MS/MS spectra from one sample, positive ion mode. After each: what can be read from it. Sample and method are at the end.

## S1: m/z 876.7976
95.085	22	C7H11+
97.101	13	C7H13+
109.101	21	C8H13+
121.101	11	C9H13+
123.117	11	C9H15+
135.116	10	C10H15+
239.236	11	C16H31O+
247.241	8	C18H31+
265.252	17	C18H33O+
313.274	7	C19H37O3+
339.288	8	C21H39O3+
341.304	7	C21H41O3+
551.502	16	C35H67O4+
575.502	39	C37H67O4+
577.518	100	C37H69O4+
579.533	21	C37H71O4+
603.533	80	C39H71O4+
605.548	31	C39H73O4+
Identity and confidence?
triacylglycerol; TG 52:2; C55H102O6; [M+NH4]+. Eluted at 71.7 min.

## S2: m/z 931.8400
95.085	55	C7H11+
97.101	38	C7H13+
126.165	33
128.904	28
214.176	34
227.960	27
235.050	27
292.066	31
318.113	29
328.199	28	C16H28N2O5+•
333.890	29
466.421	32
599.844	34
604.535	45
605.538	41	C38H71NO4+•
631.557	100	C36H75N2O6+
632.561	72	C40H74NO4+
What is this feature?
Ion formula C58H111N2O6+; adduct and structure open. This ion alone may not settle the call. Eluted at 71.7 min.

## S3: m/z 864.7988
95.085	100	C7H11+
97.101	50	C7H13+
109.101	95	C8H13+
111.117	20	C8H15+
121.101	33	C9H13+
123.116	35	C9H15+
135.117	28	C10H15+
137.132	23	C10H17+
173.096	19	C12H13O+
204.101	12	C12H14NO2+
239.237	12	C16H31O+
265.252	19	C18H33O+
563.503	13	C36H67O4+
565.519	59	C36H69O4+
577.515	44	C37H69O4+
591.533	61	C38H71O4+
607.662	10
808.672	16
What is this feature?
[M+NH4]+ of TG 51:1, C54H102O6 (rule-based lipid annotation). Sum composition; the individual chains are not resolved. Eluted at 71.7 min.

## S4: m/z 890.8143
95.085	18	C7H11+
97.101	9	C7H13+
109.101	14	C8H13+
111.117	6	C8H15+
121.101	6	C9H13+
123.117	9	C9H15+
135.116	7	C10H15+
137.132	4
149.132	4	C11H17+
265.252	18	C18H33O+
563.501	8	C36H67O4+
577.517	21	C37H69O4+
589.519	5	C38H69O4+
591.533	100	C38H71O4+
603.533	36	C39H71O4+
605.550	4	C39H73O4+
617.548	18	C40H73O4+
631.563	5	C41H75O4+
Identity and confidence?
Lipid: TG 53:2 (C56H104O6, [M+NH4]+). Eluted at 71.8 min.

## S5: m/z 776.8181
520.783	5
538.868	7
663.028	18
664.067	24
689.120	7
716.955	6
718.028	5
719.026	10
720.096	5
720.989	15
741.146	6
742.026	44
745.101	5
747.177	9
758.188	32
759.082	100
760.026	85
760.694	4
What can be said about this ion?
No annotation. Eluted at 71.8 min.

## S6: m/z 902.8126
93.070	23	C7H9+
95.085	53	C7H11+
97.101	21	C7H13+
107.085	17	C8H11+
109.101	41	C8H13+
121.101	31	C9H13+
123.117	29	C9H15+
135.117	21	C10H15+
205.194	20	C15H25+
271.241	24	C20H31+
289.252	15	C20H33O+
313.273	29	C19H37O3+
341.304	36	C21H41O3+
579.533	100	C37H71O4+
601.517	57	C39H69O4+
603.534	42	C39H71O4+
605.548	30	C39H73O4+
629.549	57	C41H73O4+
What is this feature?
Level 3: TG 54:3 | C57H104O6 | [M+NH4]+. Eluted at 71.9 min.

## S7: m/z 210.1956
96.081	9	C6H10N+
98.096	21	C6H12N+
113.107	14	C6H13N2+ (C6H11N lost)
138.127	34	C9H16N+ (C3H8N2 lost)
148.112	3
149.120	4
150.090	4
150.127	6	C10H16N+ (C2H8N2 lost)
153.138	100	C9H17N2+ (C3H7N lost)
168.138	4
193.169	8	C12H21N2+ (NH3 lost)
210.193	9
Which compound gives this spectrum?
C12H24N3+; most likely C12H23N3 as [M+H]+. No structure assigned. Eluted at 71.9 min.

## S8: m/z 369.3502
95.085	6	C7H11+
109.101	7	C8H13+
123.117	4	C9H15+
135.117	11	C10H15+
147.117	14	C11H15+
149.132	6	C11H17+
161.132	14	C12H17+
175.148	6	C13H19+
189.163	5	C14H21+
203.179	4	C15H23+
215.179	5	C16H23+
229.195	4	C17H25+
233.226	4	C17H29+
243.210	7	C18H27+
257.226	4	C19H29+
259.241	6	C19H31+
287.273	5	C21H35+ (C6H10 lost)
369.351	100	precursor
What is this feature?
Ion formula C27H45+; adduct and structure open. Class: Steroids and steroid derivatives. Eluted at 72.0 min.

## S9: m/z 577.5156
93.070	7	C7H9+
95.085	74	C7H11+
97.101	39	C7H13+
107.085	8	C8H11+
109.101	51	C8H13+
111.117	15	C8H15+
121.101	27	C9H13+
123.117	26	C9H15+
135.116	25	C10H15+
137.132	11	C10H17+
149.132	14	C11H17+
151.148	9	C11H19+
163.147	5	C12H19+
165.163	6	C12H21+
239.236	14	C16H31O+
247.241	11	C18H31+
265.252	22	C18H33O+
577.518	100	precursor
Identity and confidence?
Ion formula C37H69O4+; adduct and structure open. Class: Glycerolipids. Eluted at 72.2 min.

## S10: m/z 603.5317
93.070	26	C7H9+
95.085	100	C7H11+
97.101	53	C7H13+
107.085	22	C8H11+
109.101	65	C8H13+
111.117	20	C8H15+
121.101	53	C9H13+
123.117	36	C9H15+
135.116	47	C10H15+
137.132	10	C10H17+
139.111	6	C9H15O+
149.132	20	C11H17+
151.148	9	C11H19+
163.148	8	C12H19+
165.163	8	C12H21+
247.241	9	C18H31+
265.252	12	C18H33O+
603.528	8	precursor
Identity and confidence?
Ion formula C39H71O4+; adduct and structure open. Class: Glycerolipids. Eluted at 72.4 min.

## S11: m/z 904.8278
95.085	42	C7H11+
97.101	19	C7H13+
109.101	29	C8H13+
121.101	14	C9H13+
123.117	18	C9H15+
135.117	15	C10H15+
137.132	11	C10H17+
265.251	19	C18H33O+
267.267	10	C18H35O+
341.303	13	C21H41O3+
575.508	9
577.520	13	C37H69O4+
579.533	37	C37H71O4+
603.533	100	C39H71O4+
605.548	98	C39H73O4+
607.562	20	C39H75O4+
631.565	42	C41H75O4+
633.577	11	C41H77O4+
Identity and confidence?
triacylglycerol; TG 54:2; C57H106O6; [M+NH4]+. Eluted at 72.4 min.

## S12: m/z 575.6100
95.085	100	C7H11+
97.101	89	C7H13+
109.101	88	C8H13+
111.117	52	C8H15+
121.101	4	C9H13+
123.117	52	C9H15+
125.132	18	C9H17+
135.116	5	C10H15+
137.132	22	C10H17+
151.148	8	C11H19+
165.163	5	C12H21+
237.220	3
263.272	6	C19H35+
277.288	4
291.304	5	C21H39+
319.336	6	C23H43+
347.367	4	C25H47+
557.602	47	C40H77+ (H2O lost)
What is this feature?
C40H79O+; most likely C40H78O as [M+H]+. No structure assigned. Eluted at 72.4 min.
Chance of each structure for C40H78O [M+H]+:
- C=C(CCCC(C)CCCC(C)CCCC(C)C)C(CO)CC=C(C)CCCC(C)CCCC(C)CCCC(C)C (0.04)
- CC(=CCC(O)C=C(C)CCCC(C)CCCC(C)CCCC(C)C)CCCC(C)CCCC(C)CCCC(C)C (0.04)
- CCCCCCCCC=CCCCCCCCCCCCCCCCCCCCCCCCCCCCCC(C)=O (in silico) (0.03)
- other (0.89)

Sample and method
Species: Homo sapiens
MS platform: LTQ Orbitrap Velos
Preparation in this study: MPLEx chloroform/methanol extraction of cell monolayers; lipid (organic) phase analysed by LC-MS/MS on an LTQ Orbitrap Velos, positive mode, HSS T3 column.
Sample: time: 0 h; treatment: mock infection; method: lipidomics LC-MS/MS positive mode, HSS T3 column, LTQ Orbitrap Velos; material: primary human airway epithelial cells
Data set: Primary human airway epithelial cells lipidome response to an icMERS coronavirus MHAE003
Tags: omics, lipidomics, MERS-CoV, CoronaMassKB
